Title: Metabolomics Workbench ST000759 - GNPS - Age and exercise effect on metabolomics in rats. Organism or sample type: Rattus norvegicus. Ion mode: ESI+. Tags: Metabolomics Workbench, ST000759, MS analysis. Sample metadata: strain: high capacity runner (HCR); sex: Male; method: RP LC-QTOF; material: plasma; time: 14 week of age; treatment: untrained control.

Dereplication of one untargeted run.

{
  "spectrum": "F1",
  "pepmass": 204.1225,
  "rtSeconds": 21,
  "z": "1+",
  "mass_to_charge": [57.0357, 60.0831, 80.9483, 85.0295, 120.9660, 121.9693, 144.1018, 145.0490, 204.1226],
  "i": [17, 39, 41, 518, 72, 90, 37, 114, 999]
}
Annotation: Ion formula C9H18NO4+; adduct and structure open. Confidence 1.00.
Fragment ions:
  85.0295: C4H5O2+ (loss of C5H13NO2)
  144.1018: C7H14NO2+ (loss of C2H4O2)
  145.0490: C6H9O4+ (loss of C3H9N)
  204.1226: C9H18NO4+ precursor

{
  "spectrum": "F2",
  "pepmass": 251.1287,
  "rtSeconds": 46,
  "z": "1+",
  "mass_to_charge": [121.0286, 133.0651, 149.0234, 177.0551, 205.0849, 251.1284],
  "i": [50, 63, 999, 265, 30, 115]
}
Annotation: Ion C14H19O4+, likely [M+H]+ of C14H18O4; structure open. Class: Benzene and substituted derivatives. Confidence 0.92.
Fragment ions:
  121.0286: C7H5O2+ (loss of C7H14O2)
  133.0651: C9H9O+ (loss of C5H10O3)
  149.0234: C8H5O3+ (loss of C6H14O)
  177.0551: C10H9O3+ (loss of C4H10O)
  251.1284: C14H19O4+ precursor
Chance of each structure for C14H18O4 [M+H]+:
  Dipropyl phthalate, CCCOC(=O)c1ccccc1C(=O)OCCC, p=7%
  Diisopropyl phthalate, CC(C)OC(=O)c1ccccc1C(=O)OC(C)C, p=6%
  2-O-butyl 1-O-ethyl benzene-1,2-dicarboxylate, CCCCOC(=O)c1ccccc1C(=O)OCC, p=3%
  none of these, p=84%

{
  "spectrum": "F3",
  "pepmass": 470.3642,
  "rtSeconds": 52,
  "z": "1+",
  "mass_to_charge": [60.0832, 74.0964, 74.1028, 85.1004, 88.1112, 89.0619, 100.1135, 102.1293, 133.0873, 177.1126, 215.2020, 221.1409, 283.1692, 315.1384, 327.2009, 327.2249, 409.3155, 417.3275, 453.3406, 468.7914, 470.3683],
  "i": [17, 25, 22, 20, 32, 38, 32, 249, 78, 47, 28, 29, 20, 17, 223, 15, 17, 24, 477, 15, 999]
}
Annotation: Ion C23H52NO8+, likely [M+NH4]+ of C23H48O8; structure open. Class: Organooxygen compounds. Confidence 0.96.
Fragment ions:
  85.1004: C6H13+
  177.1126: C8H17O4+
  215.2020: C13H27O2+
  327.2009: C14H31O8+ (loss of C9H21N)
  453.3406: C23H49O8+ (loss of NH3)
  470.3683: C23H52NO8+ precursor
Chance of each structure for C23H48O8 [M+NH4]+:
  CCCCCCCCCOCCOCCOCCOCCOCCOCCOCCO, p=45%
  none of these, p=55%

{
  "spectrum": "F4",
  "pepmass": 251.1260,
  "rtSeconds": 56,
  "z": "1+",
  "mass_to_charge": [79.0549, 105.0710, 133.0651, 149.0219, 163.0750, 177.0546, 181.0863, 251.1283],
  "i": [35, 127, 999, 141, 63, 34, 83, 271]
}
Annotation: Best ion formula, uncertain: C14H19O4+. Class: Benzene and substituted derivatives. Confidence 0.81.
Fragment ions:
  105.0710: C8H9+ (loss of C6H10O4)
  133.0651: C9H9O+ (loss of C5H10O3)
  163.0750: C10H11O2+ (loss of C4H8O2)
  181.0863: C10H13O3+ (loss of C4H6O)
  251.1283: C14H19O4+ precursor

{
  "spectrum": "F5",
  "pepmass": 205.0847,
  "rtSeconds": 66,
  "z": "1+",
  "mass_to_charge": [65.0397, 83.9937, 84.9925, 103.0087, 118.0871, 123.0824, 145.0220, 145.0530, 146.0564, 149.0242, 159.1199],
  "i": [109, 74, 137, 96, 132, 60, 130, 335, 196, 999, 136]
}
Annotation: Ion formula C12H13O3+; adduct and structure open. Confidence 0.98.
Fragment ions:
  65.0397: C5H5+ (loss of C7H8O3)
  84.9925: C3HO3+ (loss of C9H12)
  149.0242: C8H5O3+ (loss of C4H8)
Chance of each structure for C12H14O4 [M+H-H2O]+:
  Diethyl phthalate, CCOC(=O)c1ccccc1C(=O)OCC, p=9%
  Monobutyl phthalate, CCCCOC(=O)c1ccccc1C(=O)O, p=3%
  none of these, p=88%

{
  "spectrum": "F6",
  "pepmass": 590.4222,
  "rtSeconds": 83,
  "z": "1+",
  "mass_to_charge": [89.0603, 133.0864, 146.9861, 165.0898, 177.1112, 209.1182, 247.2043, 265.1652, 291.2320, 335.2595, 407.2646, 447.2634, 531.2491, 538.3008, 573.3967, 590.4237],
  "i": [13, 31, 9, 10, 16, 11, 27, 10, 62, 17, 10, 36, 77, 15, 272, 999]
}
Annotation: Ion C31H60NO9+, likely [M+NH4]+ of C31H56O9; structure open. Class: Phenol ethers. Confidence 0.93.
Fragment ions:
  247.2043: C17H27O+
  291.2320: C19H31O2+
  573.3967: C31H57O9+ (loss of NH3)
  590.4237: C31H60NO9+ precursor
Chance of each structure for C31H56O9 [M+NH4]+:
  CCCCCCCCCc1ccc(OCCOCCOCCOCCOCCOCCOCCOCCO)cc1, p=43%
  CCCCCCC(C)(C)c1ccc(OCCOCCOCCOCCOCCOCCOCCOCCO)cc1, p=11%
  CCCCC(CCCC)c1ccc(OCCOCCOCCOCCOCCOCCOCCOCCO)cc1, p=4%
  CCC(C)CCC(CC)c1ccc(OCCOCCOCCOCCOCCOCCOCCOCCO)cc1, p=4%
  none of these, p=38%

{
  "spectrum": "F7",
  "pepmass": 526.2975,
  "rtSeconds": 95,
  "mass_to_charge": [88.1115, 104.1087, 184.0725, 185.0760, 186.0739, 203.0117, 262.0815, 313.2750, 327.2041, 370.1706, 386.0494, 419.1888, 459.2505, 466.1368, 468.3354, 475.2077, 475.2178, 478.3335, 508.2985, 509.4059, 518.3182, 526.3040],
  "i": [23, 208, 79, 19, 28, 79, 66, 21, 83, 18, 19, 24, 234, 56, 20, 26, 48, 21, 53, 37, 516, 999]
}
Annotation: Unknown.

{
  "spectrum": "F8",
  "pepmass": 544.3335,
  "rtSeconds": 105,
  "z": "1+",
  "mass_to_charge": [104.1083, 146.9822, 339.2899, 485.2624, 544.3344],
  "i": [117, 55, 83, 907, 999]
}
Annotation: Level 3: C26H52NO7P | [M+Na]+ | LPC 18:1 or isomer. Belongs to lysophosphatidylcholine.
Fragment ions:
  146.9822: C2H5NaO4P+
  339.2899: C21H39O3+
  485.2624: C23H43NaO7P+ (loss of C3H9N)
  544.3344: C26H52NNaO7P+ precursor

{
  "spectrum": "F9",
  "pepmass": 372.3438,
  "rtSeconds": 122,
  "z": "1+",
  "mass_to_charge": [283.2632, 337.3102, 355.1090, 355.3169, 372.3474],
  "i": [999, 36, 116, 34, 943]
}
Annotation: Ion formula C22H46NO3+; adduct and structure open. Confidence 0.97.
Fragment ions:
  283.2632: C18H35O2+ (loss of C4H11NO)
  372.3474: C22H46NO3+ precursor
Chance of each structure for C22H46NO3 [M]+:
  2-hexadecanoyloxyethyl-(2-hydroxyethyl)-dimethylazanium, CCCCCCCCCCCCCCCC(=O)OCC[N+](C)(C)CCO, p=30%
  none of these, p=70%

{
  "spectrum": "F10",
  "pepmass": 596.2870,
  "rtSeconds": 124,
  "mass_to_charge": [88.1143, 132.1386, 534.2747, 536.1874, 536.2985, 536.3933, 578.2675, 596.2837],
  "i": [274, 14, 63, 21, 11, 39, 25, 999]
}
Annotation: No annotation.

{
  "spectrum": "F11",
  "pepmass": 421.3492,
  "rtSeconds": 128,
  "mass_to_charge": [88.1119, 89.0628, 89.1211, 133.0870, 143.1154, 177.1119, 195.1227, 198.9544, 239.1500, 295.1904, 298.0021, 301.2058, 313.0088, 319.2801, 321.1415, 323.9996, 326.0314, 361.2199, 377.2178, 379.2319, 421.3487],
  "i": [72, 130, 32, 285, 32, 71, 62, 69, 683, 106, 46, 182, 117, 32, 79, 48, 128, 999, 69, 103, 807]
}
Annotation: Unknown.

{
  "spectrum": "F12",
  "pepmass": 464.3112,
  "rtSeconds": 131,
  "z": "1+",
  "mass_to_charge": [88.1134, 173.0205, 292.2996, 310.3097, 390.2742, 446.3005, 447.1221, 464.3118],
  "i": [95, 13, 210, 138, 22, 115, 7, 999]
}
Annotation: C23H46NO6P, [M+H]+: LPE O-18:2 or an isomer (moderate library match). Compound class: ether lysophosphatidylethanolamine.
Fragment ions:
  173.0205: C3H10O6P+
  292.2996: C20H38N+ (loss of C3H9O6P)
  310.3097: C20H40NO+ (loss of C3H7O5P)
  446.3005: C23H45NO5P+ (loss of H2O)
  464.3118: C23H47NO6P+ precursor

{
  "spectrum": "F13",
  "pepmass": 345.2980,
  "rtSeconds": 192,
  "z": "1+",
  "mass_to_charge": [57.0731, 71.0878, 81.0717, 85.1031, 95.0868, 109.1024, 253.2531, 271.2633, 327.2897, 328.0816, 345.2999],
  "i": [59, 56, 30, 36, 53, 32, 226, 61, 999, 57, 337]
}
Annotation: Ion formula C20H41O4+; adduct and structure open. Class: Glycerolipids. Confidence 1.00.
Fragment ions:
  95.0868: C7H11+
  253.2531: C17H33O+ (loss of C3H8O3)
  271.2633: C17H35O2+ (loss of C3H6O2)
  327.2897: C20H39O3+ (loss of H2O)
  345.2999: C20H41O4+ precursor

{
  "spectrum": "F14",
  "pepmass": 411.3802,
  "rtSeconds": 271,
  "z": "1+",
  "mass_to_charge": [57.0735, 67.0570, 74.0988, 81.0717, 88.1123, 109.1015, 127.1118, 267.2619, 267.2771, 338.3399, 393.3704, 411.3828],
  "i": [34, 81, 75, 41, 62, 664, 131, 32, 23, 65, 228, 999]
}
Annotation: Ion formula C26H51O3+; adduct and structure open. Another ion of the same compound would help confirm this. Confidence 0.95.
Fragment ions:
  109.1015: C8H13+
  127.1118: C8H15O+
  393.3704: C26H49O2+ (loss of H2O)
  411.3828: C26H51O3+ precursor

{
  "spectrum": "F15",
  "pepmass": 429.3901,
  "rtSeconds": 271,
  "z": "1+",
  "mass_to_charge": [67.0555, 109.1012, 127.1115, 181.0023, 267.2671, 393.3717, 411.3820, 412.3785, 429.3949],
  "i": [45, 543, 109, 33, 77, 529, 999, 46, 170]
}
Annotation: Ion C26H53O4+, likely [M+H]+ of C26H52O4; structure open. Class: Fatty Acyls. Confidence 1.00.
Fragment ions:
  109.1012: C8H13+
  127.1115: C8H15O+
  267.2671: C18H35O+ (loss of C8H18O3)
  393.3717: C26H49O2+ (loss of 2 H2O)
  411.3820: C26H51O3+ (loss of H2O)
  429.3949: C26H53O4+ precursor

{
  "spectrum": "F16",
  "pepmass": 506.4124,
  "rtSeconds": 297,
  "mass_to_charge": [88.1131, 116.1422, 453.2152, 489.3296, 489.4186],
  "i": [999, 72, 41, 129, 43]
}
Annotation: No confident match or formula.

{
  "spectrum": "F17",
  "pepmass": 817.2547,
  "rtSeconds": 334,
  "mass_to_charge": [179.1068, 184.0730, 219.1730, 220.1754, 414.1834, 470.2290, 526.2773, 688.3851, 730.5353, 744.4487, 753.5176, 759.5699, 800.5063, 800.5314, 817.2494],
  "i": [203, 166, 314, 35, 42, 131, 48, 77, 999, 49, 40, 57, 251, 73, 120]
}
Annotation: Not annotated.

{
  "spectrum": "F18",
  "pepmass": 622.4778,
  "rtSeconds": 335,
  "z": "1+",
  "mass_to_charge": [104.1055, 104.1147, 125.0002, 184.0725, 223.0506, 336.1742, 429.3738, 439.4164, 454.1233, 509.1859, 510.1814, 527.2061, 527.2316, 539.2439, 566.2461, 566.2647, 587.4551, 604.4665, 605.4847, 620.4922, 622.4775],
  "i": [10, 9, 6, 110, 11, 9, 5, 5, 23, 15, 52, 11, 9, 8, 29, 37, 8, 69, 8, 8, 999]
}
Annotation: Ion C33H69NO7P+, likely [M+H]+ of C33H68NO7P; structure open. Class: Glycerophospholipids. Confidence 1.00.
Fragment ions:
  125.0002: C2H6O4P+
  184.0725: C5H15NO4P+
  223.0506: C11H12O3P+
  439.4164: C28H55O3+ (loss of C5H14NO4P)
  604.4665: C33H67NO6P+ (loss of H2O)
  622.4775: C33H69NO7P+ precursor
